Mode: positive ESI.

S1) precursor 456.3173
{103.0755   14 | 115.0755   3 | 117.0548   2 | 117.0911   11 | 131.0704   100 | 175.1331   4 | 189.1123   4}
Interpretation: C21H46NO9+; most likely C21H42O9 as [M+NH4]+. No structure assigned. Class: Organooxygen compounds. RT 425 s.
Peaks:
  103.0755: C5H11O2+
  117.0911: C6H13O2+
  131.0704: C6H11O3+
  175.1331: C9H19O3+
  189.1123: C9H17O4+
Chance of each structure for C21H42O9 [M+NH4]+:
  CC(O)COC(C)COC(C)COC(C)COC(C)COC(C)COC(C)C(=O)O (in silico): 0.19
  CC(O)COC(C)COC(C)COC(C)COC(C)COC(C)COCCC(=O)O: 0.08
  something else: 0.73

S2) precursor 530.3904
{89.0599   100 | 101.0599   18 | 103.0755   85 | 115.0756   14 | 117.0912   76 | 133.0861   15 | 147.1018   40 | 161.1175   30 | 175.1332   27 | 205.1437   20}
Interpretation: C25H56NO10+; most likely C25H52O10 as [M+NH4]+. No structure assigned. Class: Organooxygen compounds. RT 427 s.
Peaks:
  89.0599: C4H9O2+
  101.0599: C5H9O2+
  103.0755: C5H11O2+
  115.0756: C6H11O2+
  117.0912: C6H13O2+
  147.1018: C7H15O3+
  161.1175: C8H17O3+
  175.1332: C9H19O3+
  205.1437: C10H21O4+

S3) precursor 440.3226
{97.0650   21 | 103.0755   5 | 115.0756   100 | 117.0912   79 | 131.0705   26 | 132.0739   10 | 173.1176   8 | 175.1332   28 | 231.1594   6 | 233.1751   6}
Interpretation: C21H46NO8+; most likely C21H42O8 as [M+NH4]+. No structure assigned. Class: Organooxygen compounds. RT 427 s.
Peaks:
  97.0650: C6H9O+
  103.0755: C5H11O2+
  115.0756: C6H11O2+
  117.0912: C6H13O2+
  131.0705: C6H11O3+
  173.1176: C9H17O3+
  175.1332: C9H19O3+
  231.1594: C12H23O4+
  233.1751: C12H25O4+
Chance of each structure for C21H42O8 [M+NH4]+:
  CC(O)COC(C)COC(C)COC(C)COC(C)COC(C)COCC1CO1 (in silico): 0.13
  something else: 0.87

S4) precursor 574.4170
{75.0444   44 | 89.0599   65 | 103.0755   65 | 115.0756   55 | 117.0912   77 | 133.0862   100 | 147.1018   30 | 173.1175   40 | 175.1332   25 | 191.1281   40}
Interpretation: C27H60NO11+; most likely C27H56O11 as [M+NH4]+. No structure assigned. Class: Organooxygen compounds. RT 429 s.
Peaks:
  75.0444: C3H7O2+
  89.0599: C4H9O2+
  103.0755: C5H11O2+
  115.0756: C6H11O2+
  117.0912: C6H13O2+
  147.1018: C7H15O3+
  173.1175: C9H17O3+
  175.1332: C9H19O3+
  191.1281: C9H19O4+

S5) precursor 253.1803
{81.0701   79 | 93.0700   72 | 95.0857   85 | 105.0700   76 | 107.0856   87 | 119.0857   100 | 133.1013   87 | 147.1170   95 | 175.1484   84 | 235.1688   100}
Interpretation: Ion formula C15H25O3+; adduct and structure open. RT 432 s.
Peaks:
  81.0701: C6H9+
  93.0700: C7H9+
  95.0857: C7H11+
  105.0700: C8H9+
  107.0856: C8H11+
  119.0857: C9H11+
  147.1170: C11H15+
  175.1484: C13H19+ (C2H6O3 lost)
  235.1688: C15H23O2+ (H2O lost)

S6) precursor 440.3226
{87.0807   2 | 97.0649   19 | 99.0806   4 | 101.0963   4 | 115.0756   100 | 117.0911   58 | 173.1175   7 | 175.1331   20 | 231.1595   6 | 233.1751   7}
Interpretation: C21H46NO8+; most likely C21H42O8 as [M+NH4]+. No structure assigned. Class: Organooxygen compounds. RT 433 s.
Peaks:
  97.0649: C6H9O+
  115.0756: C6H11O2+
  117.0911: C6H13O2+
  173.1175: C9H17O3+
  175.1331: C9H19O3+
  231.1595: C12H23O4+
  233.1751: C12H25O4+
Chance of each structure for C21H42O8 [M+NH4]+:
  CC(O)COC(C)COC(C)COC(C)COC(C)COC(C)COCC1CO1 (in silico): 0.13
  something else: 0.87

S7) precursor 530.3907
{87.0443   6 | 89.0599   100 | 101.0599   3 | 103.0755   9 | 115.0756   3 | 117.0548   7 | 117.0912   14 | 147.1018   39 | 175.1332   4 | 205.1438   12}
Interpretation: C25H56NO10+; most likely C25H52O10 as [M+NH4]+. No structure assigned. Class: Organooxygen compounds. RT 433 s.
Peaks:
  87.0443: C4H7O2+
  89.0599: C4H9O2+
  103.0755: C5H11O2+
  117.0548: C5H9O3+
  117.0912: C6H13O2+
  147.1018: C7H15O3+
  175.1332: C9H19O3+
  205.1438: C10H21O4+
Chance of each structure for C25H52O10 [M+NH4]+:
  CC(CO)OCC(C)OCC(C)OCC(C)OCC(C)OCC(C)OCC(C)OCCOCCO (in silico): 0.16
  CC(O)COC(C)COC(C)COC(C)COC(C)COC(C)COC(C)COCCOCCO (in silico): 0.03
  something else: 0.81

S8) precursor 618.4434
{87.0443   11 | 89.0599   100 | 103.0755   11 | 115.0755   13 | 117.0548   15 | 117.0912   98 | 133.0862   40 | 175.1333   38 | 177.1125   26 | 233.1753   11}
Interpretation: C29H64NO12+; most likely C29H60O12 as [M+NH4]+. No structure assigned. Class: Organooxygen compounds. RT 440 s.
Peaks:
  87.0443: C4H7O2+
  89.0599: C4H9O2+
  103.0755: C5H11O2+
  115.0755: C6H11O2+
  117.0548: C5H9O3+
  117.0912: C6H13O2+
  175.1333: C9H19O3+
  177.1125: C8H17O4+
  233.1753: C12H25O4+

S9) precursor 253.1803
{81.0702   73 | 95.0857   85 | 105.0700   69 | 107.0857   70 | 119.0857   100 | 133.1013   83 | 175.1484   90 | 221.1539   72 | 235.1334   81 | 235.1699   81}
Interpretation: C15H25O3+; most likely C15H24O3 as [M+H]+. No structure assigned. RT 445 s.
Peaks:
  81.0702: C6H9+
  95.0857: C7H11+
  105.0700: C8H9+
  107.0857: C8H11+
  119.0857: C9H11+
  175.1484: C13H19+ (C2H6O3 lost)
  221.1539: C14H21O2+ (CH4O lost)
  235.1699: C15H23O2+ (H2O lost)

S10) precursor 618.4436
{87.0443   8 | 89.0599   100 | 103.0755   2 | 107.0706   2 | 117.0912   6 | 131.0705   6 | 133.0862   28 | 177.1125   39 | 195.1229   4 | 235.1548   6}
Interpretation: C29H64NO12+; most likely C29H60O12 as [M+NH4]+. No structure assigned. Class: Organooxygen compounds. RT 446 s.
Peaks:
  87.0443: C4H7O2+
  89.0599: C4H9O2+
  117.0912: C6H13O2+
  131.0705: C6H11O3+
  177.1125: C8H17O4+
  235.1548: C11H23O5+
Chance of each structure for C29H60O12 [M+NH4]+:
  CC(CO)OCC(C)OCC(C)OCC(C)OCC(C)OCC(C)OCC(C)OCCOCCOCCOCCO (in silico): 0.19
  something else: 0.81

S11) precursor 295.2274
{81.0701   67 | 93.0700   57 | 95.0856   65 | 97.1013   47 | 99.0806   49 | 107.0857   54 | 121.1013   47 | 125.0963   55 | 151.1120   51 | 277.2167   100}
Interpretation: Ion formula C18H31O3+; adduct and structure open. RT 448 s.
Peaks:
  81.0701: C6H9+
  93.0700: C7H9+
  95.0856: C7H11+
  97.1013: C7H13+
  99.0806: C6H11O+
  107.0857: C8H11+
  121.1013: C9H13+
  125.0963: C8H13O+
  151.1120: C10H15O+
  277.2167: C18H29O2+ (H2O lost)

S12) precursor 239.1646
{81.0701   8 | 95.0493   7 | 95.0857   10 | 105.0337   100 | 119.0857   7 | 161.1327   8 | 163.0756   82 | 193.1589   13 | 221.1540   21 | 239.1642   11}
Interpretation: Ion formula C14H23O3+; adduct and structure open. RT 449 s.
Peaks:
  81.0701: C6H9+
  95.0493: C6H7O+
  95.0857: C7H11+
  105.0337: C7H5O+
  119.0857: C9H11+
  161.1327: C12H17+ (C2H6O3 lost)
  193.1589: C13H21O+ (CH2O2 lost)
  221.1540: C14H21O2+ (H2O lost)
  239.1642: C14H23O3+ precursor

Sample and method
Source given for the study: environmental samples
Instrument: Q Exactive
Material: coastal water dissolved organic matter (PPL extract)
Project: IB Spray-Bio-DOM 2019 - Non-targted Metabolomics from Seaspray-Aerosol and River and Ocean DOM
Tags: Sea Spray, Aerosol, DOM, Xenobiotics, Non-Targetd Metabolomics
